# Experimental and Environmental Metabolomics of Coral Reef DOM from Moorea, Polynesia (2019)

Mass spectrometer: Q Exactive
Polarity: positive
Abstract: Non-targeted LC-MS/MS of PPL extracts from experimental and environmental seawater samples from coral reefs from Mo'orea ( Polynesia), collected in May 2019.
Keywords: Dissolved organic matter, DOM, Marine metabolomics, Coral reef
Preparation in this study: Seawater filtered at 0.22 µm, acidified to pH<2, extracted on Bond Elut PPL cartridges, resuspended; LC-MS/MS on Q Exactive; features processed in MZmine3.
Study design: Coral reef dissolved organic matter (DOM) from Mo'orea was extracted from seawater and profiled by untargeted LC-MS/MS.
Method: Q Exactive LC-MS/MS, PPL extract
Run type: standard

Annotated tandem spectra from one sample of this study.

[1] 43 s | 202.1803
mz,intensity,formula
81.0701,9,C6H9+
83.0495,14,
84.0447,13,
84.0810,15,C5H10N+
85.0649,20,C5H9O+
98.0599,11,
99.0442,23,
100.0756,11,
101.0601,11,
102.0915,419,C5H12NO+
110.0603,16,
111.0442,24,
123.1170,25,C9H15+ (C2H9NO2 lost)
124.0758,18,
125.0599,18,
128.0708,42,
140.0705,9,
142.0504,10,
142.0865,29,
146.1177,20,C7H16NO2+ (C4H8 lost)
152.0707,14,
156.1019,11,
166.0856,10,
167.1069,11,
170.0813,17,
184.0975,10,
184.1331,20,
202.1803,999,C11H24NO2+ (precursor)
ID: Level 3: C11H23NO2 | [M+H]+ | 4-Hydroxy-1-(2-hydroxyethyl)-2,2,6,6-tetramethylpiperidine or isomer | CC1(C)CC(O)CC(C)(C)N1CCO

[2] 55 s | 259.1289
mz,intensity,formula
151.0868,11,C8H11N2O+
163.0870,9,C9H11N2O+ (C2H8O4 lost)
170.0812,13,C8H12NO3+ (C3H7NO2 lost)
184.0845,102,C8H12N2O3+•
185.0922,23,C8H13N2O3+ (C3H6O2 lost)
199.1080,8,C9H15N2O3+ (C2H4O2 lost)
208.0846,7,
211.1076,10,C10H15N2O3+ (CH4O2 lost)
212.0793,27,C9H12N2O4+•
213.0872,63,C9H13N2O4+ (C2H6O lost)
214.0941,6,
223.1080,40,C11H15N2O3+ (2 H2O lost)
241.1186,13,C11H17N2O4+ (H2O lost)
244.1057,202,C10H16N2O5+•
259.1291,999,C11H19N2O5+ (precursor)
ID: Likely formula C11H18N2O5 ([M+H]+, ion C11H19N2O5+).
Candidates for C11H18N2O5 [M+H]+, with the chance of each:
aplysiapalythine C, CN=C1CC(O)(CO)CC(NCC(=O)O)=C1OC, p=29%
COC1=C(NC=C(O)CO)CC(O)(CO)CC1=N (in silico), p=6%
none of these, p=65%

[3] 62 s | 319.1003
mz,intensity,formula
83.0493,6,C5H7O+
86.0602,5,
129.0546,5,C6H9O3+
155.0312,5,C5H8NaO4+
171.1169,5,
187.0579,101,C6H12NaO5+
287.0743,34,C10H16NaO8+ (CH4O lost)
287.1243,8,
301.0872,6,
301.1447,7,
319.1002,999,C11H20NaO9+ (precursor)
ID: Likely formula C11H20O9 ([M+Na]+, ion C11H20NaO9+).
Candidates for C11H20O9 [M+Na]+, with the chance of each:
COC1OC(COC2OC(CO)C(O)C2O)C(O)C1O, p=16%
COC1OC(CO)C(OC2OC(CO)C(O)C2O)C1O, p=11%
COC1OCC(O)C(OC2OCC(O)C(O)C2O)C1O, p=10%
COC1OC(CO)C(O)C1OC1OC(CO)C(O)C1O, p=10%
none of these, p=53%

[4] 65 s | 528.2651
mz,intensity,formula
81.0337,82,C5H5O+
83.0493,56,C5H7O+
84.0447,44,C4H6NO+
85.0286,173,C4H5O2+
87.0443,91,C4H7O2+
95.0491,43,C6H7O+
97.0283,66,C5H5O2+
98.0603,146,C5H8NO+
99.0442,725,C5H7O2+
100.0757,45,C5H10NO+
110.0600,60,C6H8NO+
111.0442,171,C6H7O2+
113.0599,69,C6H9O2+
116.0708,54,C5H10NO2+
118.0864,180,C5H12NO2+
126.0553,96,C6H8NO2+
138.0553,80,C7H8NO2+
141.0539,50,C7H9O3+
142.0862,91,C7H12NO2+
159.0653,118,C7H11O4+
160.0973,154,C7H14NO3+
168.0654,66,C8H10NO3+
173.0813,75,C8H13O4+
174.1129,153,C8H16NO3+
192.1232,999,C8H18NO4+
204.0871,114,C8H14NO5+
338.1807,102,C14H28NO8+
528.2698,442,C22H42NO13+ (precursor)
ID: Likely formula C22H41NO13 ([M+H]+, ion C22H42NO13+).

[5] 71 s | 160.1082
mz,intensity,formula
83.0492,26,
85.0650,25,
86.0602,74,C4H8NO+ (C2H6N2O lost)
86.0967,20,
90.9477,55,
100.0397,22,
100.0758,72,C5H10NO+ (CH4N2O lost)
101.0598,999,C5H9O2+ (CH5N3 lost)
113.9638,395,
115.0755,31,
118.0863,92,C5H12NO2+ (CH2N2 lost)
128.0341,29,
128.0819,57,C5H10N3O+ (CH4O lost)
131.9744,147,
141.9592,28,
142.0865,50,
160.1083,604,C6H14N3O2+ (precursor)
ID: Likely formula C6H13N3O2 ([M+H]+, ion C6H14N3O2+).
Candidates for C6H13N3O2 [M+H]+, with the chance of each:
Guanidinobutyric acid methyl ester, COC(=O)CCCNC(=N)N, p=37%
delta-guanidinovaleric acid, N=C(N)NCCCCC(=O)O, p=7%
none of these, p=56%

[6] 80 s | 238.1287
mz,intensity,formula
83.0494,181,C5H7O+
85.0286,131,C4H5O2+
87.0442,217,C4H7O2+
97.0285,203,C5H5O2+
97.0649,228,C6H9O+
99.0442,488,C5H7O2+
101.0597,149,C5H9O2+
107.0493,84,C7H7O+
111.0442,228,C6H7O2+
117.0546,200,C5H9O3+
124.0759,150,
125.0600,295,C7H9O2+
129.0549,173,C6H9O3+
135.0112,207,
141.0547,329,C7H9O3+ (C2H11NO3 lost)
143.0704,301,C7H11O3+ (C2H9NO3 lost)
153.0547,371,C8H9O3+ (CH11NO3 lost)
161.0816,123,C7H13O4+ (C2H7NO2 lost)
164.0706,78,
167.0706,266,C9H11O3+ (H9NO3 lost)
171.0654,999,C8H11O4+ (CH9NO2 lost)
178.0846,84,
185.0810,360,C9H13O4+ (2 H2O + NH3 lost)
189.0763,103,C8H13O5+ (CH7NO lost)
203.0916,157,C9H15O5+ (H2O + NH3 lost)
220.0957,171,
220.1305,88,
221.1024,163,C9H17O6+ (NH3 lost)
ID: Likely formula C9H16O6 ([M+NH4]+, ion C9H20NO6+).

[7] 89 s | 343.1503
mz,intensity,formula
75.0444,14,C3H7O2+
87.0443,11,C4H7O2+
129.0547,11,C6H9O3+
138.0551,14,C7H8NO2+
193.0975,15,C10H13N2O2+
219.0769,12,
237.0877,11,C11H13N2O4+
240.0591,11,
247.1077,20,C13H15N2O3+ (C2H8O4 lost)
251.1033,16,C12H15N2O4+ (C3H8O3 lost)
253.1187,36,C12H17N2O4+ (C3H6O3 lost)
255.0980,60,C11H15N2O5+ (C4H8O2 lost)
265.1173,13,
268.1049,11,C12H16N2O5+•
279.0989,20,C13H15N2O5+ (C2H8O2 lost)
282.1219,53,C13H18N2O5+•
283.1288,57,C13H19N2O5+ (C2H4O2 lost)
284.1387,22,
297.1086,110,C13H17N2O6+ (C2H6O lost)
297.1451,103,C14H21N2O5+ (CH2O2 lost)
308.0774,12,
310.1162,66,C14H18N2O6+•
311.1236,20,C14H19N2O6+ (CH4O lost)
325.1421,21,
325.2141,17,
326.0872,11,
328.1270,60,C14H20N2O7+•
343.1509,999,C15H23N2O7+ (precursor)
ID: Likely formula C15H22N2O7 ([M+H]+, ion C15H23N2O7+). Likely class: Carboxylic acids and derivatives.

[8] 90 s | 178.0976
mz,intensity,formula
83.0493,27,C5H7O+ (C4H5N3 lost)
85.0287,80,
85.0650,29,C5H9O+ (C4H3N3 lost)
86.0603,13,
87.0443,133,
90.9478,19,
91.0544,49,C7H7+ (C2H5N3O lost)
97.0285,11,
97.0650,11,
99.0443,52,
101.0599,74,
111.0442,17,
115.0755,15,
119.0494,92,C8H7O+ (CH5N3 lost)
129.0546,35,
131.9746,18,
132.0809,18,
136.0759,547,C8H10NO+ (CH2N2 lost)
143.0711,22,
150.0919,17,
160.0759,82,
160.1125,15,
161.0704,95,C9H9N2O+ (NH3 lost)
161.0815,17,
162.0555,12,
178.0984,999,C9H12N3O+ (precursor)
ID: The ion is C9H12N3O+.

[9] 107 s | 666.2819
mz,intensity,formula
75.0445,48,C3H7O2+
81.0338,50,C5H5O+
85.0286,338,C4H5O2+
87.0443,653,C4H7O2+
97.0285,999,C5H5O2+
99.0442,564,C5H7O2+
109.0283,50,C6H5O2+
111.0443,136,C6H7O2+
113.0597,63,C6H9O2+
115.0391,404,C5H7O3+
127.0392,347,C6H7O3+
127.0757,38,
139.0389,51,C7H7O3+
141.0552,68,C7H9O3+
145.0497,377,C6H9O4+
155.0704,36,
159.0655,826,C7H11O4+
169.0500,50,C8H9O4+
173.0812,218,C8H13O4+
177.0758,177,C7H13O5+
191.0920,109,C8H15O5+
199.0604,34,
211.0602,429,C10H11O5+
223.0603,47,C11H11O5+
229.0713,143,C10H13O6+
265.0918,65,C10H17O8+
305.0884,41,
309.1185,311,C12H21O9+
ID: Likely formula C25H44O19 ([M+NH4]+, ion C25H48NO19+).

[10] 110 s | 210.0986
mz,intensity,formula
83.0493,51,C5H7O+
85.0286,328,C4H5O2+
85.0649,31,C5H9O+
87.0442,138,C4H7O2+
89.0599,18,
99.0442,32,C5H7O2+
101.0598,40,C5H9O2+
111.0079,18,
111.0441,25,
115.0394,16,
115.0754,35,
117.0544,13,
126.0662,31,C5H8N3O+ (C3H4N2O lost)
129.0549,22,
143.0340,64,
143.0704,36,
150.0557,15,
150.0908,17,
154.0612,18,C6H8N3O2+ (C2H4N2 lost)
161.0812,16,
164.1065,14,
175.0608,14,C8H7N4O+ (H2O + NH3 lost)
178.0854,13,
192.0653,18,
192.1010,49,
192.1381,25,
195.0752,162,C7H9N5O2+•
210.0981,999,C8H12N5O2+ (precursor)
ID: Likely formula C8H11N5O2 ([M+H]+, ion C8H12N5O2+).

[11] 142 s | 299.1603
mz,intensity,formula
86.0602,17,C4H8NO+
111.0441,13,C6H7O2+
135.0810,13,C9H11O+
138.0549,23,C7H8NO2+
164.1072,14,C10H14NO+
165.1111,18,
178.1230,16,C11H16NO+
185.0922,67,C8H13N2O3+
198.0998,15,
224.1152,26,C11H16N2O3+•
225.1232,35,C11H17N2O3+ (C3H6O2 lost)
236.0910,20,
244.1062,22,C10H16N2O5+•
245.1389,16,C12H21O5+ (C2H2N2 lost)
251.1394,31,C13H19N2O3+ (CH4O2 lost)
253.1184,37,C12H17N2O4+ (C2H6O lost)
255.0977,214,C11H15N2O5+ (C3H8 lost)
256.1011,15,
259.1292,115,C11H19N2O5+ (C3H4 lost)
267.0918,15,
267.1334,13,C13H19N2O4+ (CH4O lost)
276.1400,42,
281.1133,35,
281.1502,35,C14H21N2O4+ (H2O lost)
282.0974,29,
284.1371,105,C13H20N2O5+•
285.1421,17,
299.1606,999,C14H23N2O5+ (precursor)
ID: Likely formula C14H22N2O5 ([M+H]+, ion C14H23N2O5+).

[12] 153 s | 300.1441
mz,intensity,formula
80.0497,558,C5H6N+
83.0494,117,C5H7O+
89.0597,61,C4H9O2+
97.0649,57,C6H9O+
98.0602,665,C5H8NO+
110.0603,76,C6H8NO+
111.0441,155,C6H7O2+
118.0652,72,C8H8N+
125.0599,56,C7H9O2+
129.0547,155,C6H9O3+
140.0706,97,C7H10NO2+
158.0814,208,C7H12NO3+
160.0760,95,C10H10NO+
178.0864,154,C10H12NO2+
180.1385,64,C11H18NO+
182.0813,114,C9H12NO3+
192.1020,64,C11H14NO2+
196.0971,86,C10H14NO3+
210.1125,190,C11H16NO3+ (C3H6O3 lost)
226.1436,60,C12H20NO3+ (C2H2O3 lost)
228.1233,318,C11H18NO4+ (C3H4O2 lost)
232.0746,74,
240.1596,170,
268.1179,138,C13H18NO5+ (CH4O lost)
282.0981,63,
282.1345,226,C14H20NO5+ (H2O lost)
282.1706,71,
300.1432,999,C14H22NO6+ (precursor)
ID: The ion is C14H22NO6+.

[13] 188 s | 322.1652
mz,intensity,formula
83.0494,28,C5H7O+
95.0494,6,
97.0650,6,
99.0439,6,
101.0600,11,C5H9O2+
111.0442,130,C6H7O2+
113.0597,5,
124.0758,10,C7H10NO+
125.0600,12,C7H9O2+
126.0553,5,
162.0916,244,C10H12NO+
164.1437,10,C11H18N+
180.1021,22,C10H14NO2+
244.0958,6,
244.1338,6,
248.1273,7,
260.1485,5,
269.1022,6,
272.1310,7,
276.1247,9,
277.1185,6,
290.1400,20,C16H20NO4+ (CH4O lost)
304.1216,14,
304.1558,16,
304.1924,9,
305.1134,11,
305.1497,9,
322.1655,999,C17H24NO5+ (precursor)
ID: The ion is C17H24NO5+.

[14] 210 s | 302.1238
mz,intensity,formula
75.0266,149,
86.0966,144,
97.0285,306,C5H5O2+
101.0598,145,C5H9O2+
105.0700,183,C8H9+
111.0441,173,C6H7O2+
113.0598,999,C6H9O2+
123.0078,200,
123.0805,342,C8H11O+
124.0838,241,
129.0548,221,C6H9O3+
147.0806,146,C10H11O+
148.0840,175,
151.0754,213,C9H11O2+
155.0340,466,C7H7O4+
157.0497,577,C7H9O4+
171.0838,146,
172.0873,176,
173.0448,302,C7H9O5+
179.0704,199,C10H11O3+
207.0655,319,C11H11O4+ (C2H9NO3 lost)
235.0604,169,C12H11O5+ (CH9NO2 lost)
249.1123,170,
253.0710,192,C12H13O6+ (CH7NO lost)
267.0865,417,C13H15O6+ (H2O + NH3 lost)
267.1225,240,
285.0974,996,C13H17O7+ (NH3 lost)
285.1323,136,
ID: The ion is C13H20NO7+.

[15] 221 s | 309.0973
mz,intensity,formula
124.0759,22,
151.0392,166,C8H7O3+
165.0549,40,C9H9O3+
193.0498,287,C10H9O4+
204.1025,29,
207.0652,70,C11H11O4+
235.0604,861,C12H11O5+ (C3H6O2 lost)
235.1087,35,
246.1125,28,
249.0741,38,
249.1259,31,
259.1078,30,
263.1382,27,
264.1229,36,
273.1184,23,
274.1071,20,
277.0711,999,C14H13O6+ (CH4O lost)
277.1189,144,
291.1338,126,
291.1701,45,
292.1177,110,
ID: Likely formula C15H16O7 ([M+H]+, ion C15H17O7+).

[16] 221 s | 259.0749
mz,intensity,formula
80.0498,55,C5H6N+
113.0599,25,
114.0374,75,C5H8NS+
142.0323,999,C6H8NOS+
170.0273,246,C7H8NO2S+ (C3H7NO2 lost)
199.0539,58,C8H11N2O2S+ (C2H4O2 lost)
227.0490,46,C9H11N2O3S+ (CH4O lost)
241.0647,23,
259.0750,66,C10H15N2O4S+ (precursor)
ID: Likely formula C10H14N2O4S ([M+H]+, ion C10H15N2O4S+). Likely class: Carboxylic acids and derivatives.

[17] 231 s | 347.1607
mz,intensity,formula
81.0702,23,
93.0699,25,
95.0492,33,
99.0442,23,
109.0650,34,
111.0443,23,
116.0706,26,
121.0650,26,
125.0598,23,
163.0756,24,
167.0707,23,
205.0851,24,
241.0978,173,C14H13N2O2+
242.1045,46,
255.1128,42,C15H15N2O2+ (C3H8O3 lost)
266.1103,27,
273.1230,40,C15H17N2O3+ (C3H6O2 lost)
283.1076,51,C16H15N2O3+ (C2H8O2 lost)
287.1386,48,C16H19N2O3+ (C2H4O2 lost)
294.1050,28,
312.1141,51,
315.1014,44,
315.1342,999,C17H19N2O4+ (CH4O lost)
315.1626,29,
329.1119,40,
329.1490,67,C18H21N2O4+ (H2O lost)
330.1256,31,
347.1607,756,C18H23N2O5+ (precursor)
ID: Likely formula C18H22N2O5 ([M+H]+, ion C18H23N2O5+).

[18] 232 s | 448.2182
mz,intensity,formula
79.0545,68,C6H7+
81.0702,118,C6H9+
95.0493,115,C6H7O+
97.0649,572,C6H9O+
107.0493,141,C7H7O+
109.0649,164,C7H9O+
111.0442,91,C6H7O2+
127.0755,379,C7H11O2+
137.0599,290,C8H9O2+
151.0757,79,C9H11O2+
155.0705,674,C8H11O3+
159.0807,110,C11H11O+
161.0600,82,C10H9O2+
163.0755,87,C10H11O2+
177.0912,192,C11H13O2+
187.0755,163,C12H11O2+
205.0862,999,C12H13O3+
223.0967,285,C12H15O4+
227.0904,70,
235.0963,85,C13H15O4+
263.0913,110,
281.1019,107,
309.0975,85,
319.1544,71,C18H23O5+
331.1539,147,C19H23O5+
347.1494,142,C19H23O6+
359.1497,185,C20H23O6+ (H11NO4 lost)
377.1613,214,
ID: Likely formula C20H30O10 ([M+NH4]+, ion C20H34NO10+).

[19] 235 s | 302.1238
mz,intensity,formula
83.0494,94,C5H7O+
97.0286,408,C5H5O2+
99.0442,245,C5H7O2+
101.0599,245,C5H9O2+
111.0442,160,C6H7O2+
113.0598,780,C6H9O2+
123.0078,268,
125.0235,181,C6H5O3+
127.0392,104,C6H7O3+
129.0548,300,C6H9O3+
155.0341,401,C7H7O4+
157.0498,999,C7H9O4+
161.0599,115,C10H9O2+
173.0448,229,C7H9O5+
179.0705,179,C10H11O3+
189.0549,125,C11H9O3+
207.0655,311,C11H11O4+ (C2H9NO3 lost)
217.0498,84,C12H9O4+ (CH11NO3 lost)
221.0817,107,C12H13O4+ (CH7NO3 lost)
221.1171,92,
235.0605,202,C12H11O5+ (CH9NO2 lost)
249.1128,159,
253.0714,161,C12H13O6+ (CH7NO lost)
267.0871,260,C13H15O6+ (H2O + NH3 lost)
267.1232,198,
271.0816,252,C12H15O7+ (CH5N lost)
285.0975,767,C13H17O7+ (NH3 lost)
285.1323,117,
ID: Likely formula C13H16O7 ([M+NH4]+, ion C13H20NO7+).

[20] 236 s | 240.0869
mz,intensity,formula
84.0811,15,
85.0650,46,C5H9O+
103.0755,184,C5H11O2+
124.0760,15,
135.0808,13,
138.0913,21,
147.1018,36,
162.0546,20,
162.0903,19,
163.0754,15,
166.0862,33,C9H12NO2+ (C2H2O3 lost)
180.0652,45,C9H10NO3+ (C2H4O2 lost)
180.1015,52,
181.0860,13,
190.0495,17,
190.0861,22,
194.1173,20,
195.1019,19,
198.1120,15,
208.0607,657,C10H10NO4+ (CH4O lost)
208.0970,49,
222.0766,36,C11H12NO4+ (H2O lost)
222.1123,58,
222.1465,14,
223.0971,31,
223.1545,33,
240.0870,999,C11H14NO5+ (precursor)
ID: The ion is C11H14NO5+.

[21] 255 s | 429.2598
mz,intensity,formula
82.0654,33,
93.0700,41,C7H9+
95.0856,32,
105.0700,53,C8H9+
106.0652,39,
107.0492,49,C7H7O+
107.0856,43,C8H11+
119.0856,57,C9H11+
120.0809,45,C8H10N+
121.0649,52,C8H9O+
121.1013,35,
124.0759,111,C7H10NO+
136.1123,47,C9H14N+
147.1170,121,C11H15+
148.0758,120,C9H10NO+
149.0599,43,C9H9O2+
149.1327,40,
166.0865,215,C9H12NO2+
175.1119,58,C12H15O+
183.1133,32,
184.0970,63,C9H14NO3+
192.1384,83,C12H18NO+
202.1076,68,C9H16NO4+
357.2173,37,
375.2281,156,C21H31N2O4+ (3 H2O lost)
393.2389,477,C21H33N2O5+ (2 H2O lost)
411.2495,999,C21H35N2O6+ (H2O lost)
429.2610,230,C21H37N2O7+ (precursor)
ID: Likely formula C21H36N2O7 ([M+H]+, ion C21H37N2O7+).

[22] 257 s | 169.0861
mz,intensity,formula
79.0545,89,C6H7+ (C3H6O3 lost)
81.0701,386,C6H9+ (C3H4O3 lost)
109.0649,999,C7H9O+ (C2H4O2 lost)
111.0440,120,C6H7O2+ (C3H6O lost)
123.0804,270,C8H11O+ (CH2O2 lost)
127.0754,21,C7H11O2+ (C2H2O lost)
ID: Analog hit: Vanylglycol | COc1cc(C(O)CO)ccc1O | [M+H-H2O]+ | delta +2.0157 | +H2. That gives C9H13O3+. Treat the relationship as a lead only.
